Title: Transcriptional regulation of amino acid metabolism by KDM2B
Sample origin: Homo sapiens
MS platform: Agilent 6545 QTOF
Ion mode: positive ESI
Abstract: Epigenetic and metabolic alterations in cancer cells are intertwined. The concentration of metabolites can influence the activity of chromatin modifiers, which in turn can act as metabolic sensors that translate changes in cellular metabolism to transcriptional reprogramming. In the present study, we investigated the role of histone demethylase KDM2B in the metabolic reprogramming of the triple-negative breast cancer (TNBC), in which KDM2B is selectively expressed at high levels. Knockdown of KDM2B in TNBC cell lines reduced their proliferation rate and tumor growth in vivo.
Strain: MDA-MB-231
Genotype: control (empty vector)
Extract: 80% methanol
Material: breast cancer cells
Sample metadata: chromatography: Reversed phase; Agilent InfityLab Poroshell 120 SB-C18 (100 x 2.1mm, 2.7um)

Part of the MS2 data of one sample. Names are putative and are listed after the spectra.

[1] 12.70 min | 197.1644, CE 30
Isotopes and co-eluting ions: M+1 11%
57.071:5[C4H9+] 61.041:3 69.071:5[C5H9+] 73.040:24[C2H5N2O+] 81.071:10[C6H9+] 84.081:4[C5H10N+] 88.969:4 95.086:12[C7H11+] 104.963:9 109.101:3[C8H13+ (loss of C3H8N2O)] 112.112:4[C7H14N+ (loss of C4H7NO)] 127.086:4[C6H11N2O+ (loss of C5H10)] 132.959:13 137.133:42[C10H17+ (loss of CH4N2O)] 149.961:4 150.971:8 154.159:65[C10H20N+ (loss of HNCO)] 197.165:100[precursor]
[2] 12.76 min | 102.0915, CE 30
57.071:6[C4H9+ (loss of CH3NO)] 58.066:41[C3H8N+ (loss of C2H4O)] 72.082:16[C4H10N+ (loss of CH2O)] 74.097:100[C4H12N+ (loss of CO)] 87.068:9
[3] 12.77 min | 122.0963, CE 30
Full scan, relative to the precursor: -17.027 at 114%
60.956:1 67.047:1 73.107:1 79.055:2[C6H7+ (loss of C2H5N)] 80.050:1[C5H6N+ (loss of C3H6)] 81.071:2[C6H9+ (loss of C2H3N)] 85.975:1 90.904:2 94.066:1[C6H8N+ (loss of C2H4)] 95.086:1[C7H11+ (loss of HCN)] 105.071:1[C8H9+ (loss of NH3)] 107.073:1[C7H9N+•] 122.097:100[precursor]
[4] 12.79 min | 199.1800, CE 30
57.071:8[C4H9+] 69.071:21[C5H9+] 72.045:8[C3H6NO+] 73.040:54[C2H5N2O+] 74.097:88[C4H12N+] 81.071:10[C6H9+] 83.086:20[C6H11+] 85.065:7[C5H9O+] 95.086:8[C7H11+] 100.076:32[C5H10NO+ (loss of C6H13N)] 106.964:9 107.086:10[C8H11+ (loss of C3H12N2O)] 111.118:11[C8H15+ (loss of C3H8N2O)] 121.101:12[C9H13+ (loss of C2H10N2O)] 123.117:8[C9H15+ (loss of C2H8N2O)] 158.155:13[C9H20NO+ (loss of C2H3N)] 182.190:7 199.181:100[precursor]
[5] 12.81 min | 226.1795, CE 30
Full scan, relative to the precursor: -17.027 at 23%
57.071:12[C4H9+] 67.055:9[C5H7+] 73.040:11 81.071:32[C6H9+] 83.086:28[C6H11+] 93.071:9[C7H9+] 95.086:28[C7H11+] 97.102:18[C7H13+] 107.086:20[C8H11+] 109.102:12[C8H13+] 121.101:17[C9H13+] 163.149:51[C12H19+ (loss of CH5NO2)] 173.133:13[C13H17+ (loss of 2 H2O + NH3)] 180.175:95[C12H22N+ (loss of CH2O2)] 181.158:18[C12H21O+ (loss of CH3NO)] 198.185:17[C12H24NO+ (loss of CO)] 208.168:11 226.180:100[precursor]
[6] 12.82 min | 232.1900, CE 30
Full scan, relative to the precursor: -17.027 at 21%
57.071:25[C4H9+] 69.071:74[C5H9+] 74.097:58 81.071:37[C6H9+] 83.086:100[C6H11+] 95.086:41[C7H11+] 97.102:46[C7H13+] 109.101:32[C8H13+] 111.117:25[C8H15+] 121.101:59[C9H13+] 123.117:17[C9H15+] 139.111:90 149.096:16 151.149:64[C11H19+ (loss of CH7NO3)] 169.160:21[C11H21O+ (loss of CH5NO2)] 174.129:55 189.139:28 217.143:21
[7] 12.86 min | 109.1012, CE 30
67.055:100[C5H7+ (loss of C3H6)] 69.071:10[C5H9+ (loss of C3H4)] 71.089:20 80.050:14 81.071:44[C6H9+ (loss of C2H4)] 109.101:99[precursor]
[8] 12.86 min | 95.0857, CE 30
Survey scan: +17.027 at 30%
51.908:7 53.040:6 55.055:24[C4H7+ (loss of C3H4)] 67.055:70[C5H7+ (loss of C2H4)] 93.070:12 95.086:100[precursor]

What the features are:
1 (197.1644): C11H21N2O+; most likely C11H20N2O as [M+H]+. No structure assigned.
2 (102.0915): Ion formula C5H12NO+; adduct and structure open.
3 (122.0963): Ion formula C8H12N+; adduct and structure open.
4 (199.1800): C11H23N2O+; most likely C11H22N2O as [M+H]+. No structure assigned.
Chance of each structure for C11H22N2O [M+H]+: 3-cyclohexyl-1,1-diethylurea, CCN(CC)C(=O)NC1CCCCC1 0.10 | not listed 0.90
5 (226.1795): Ion formula C13H24NO2+; adduct and structure open.
Chance of each structure: 13-amino-13-oxotridecanoic acid, NC(=O)CCCCCCCCCCCC(=O)O as [M+H-H2O]+ (in silico) 0.09 | azacyclotetradecane-2,14-dione, O=C1CCCCCCCCCCCC(=O)N1 as [M+H]+ 0.03 | 12-(methylamino)-12-oxododecanoic acid, CNC(=O)CCCCCCCCCCC(=O)O as [M+H-H2O]+ 0.03 | not listed 0.85
6 (232.1900): Ion formula C12H26NO3+; adduct and structure open.
7 (109.1012): Ion formula C8H13+; adduct and structure open.
8 (95.0857): Ion formula C7H11+; adduct and structure open.
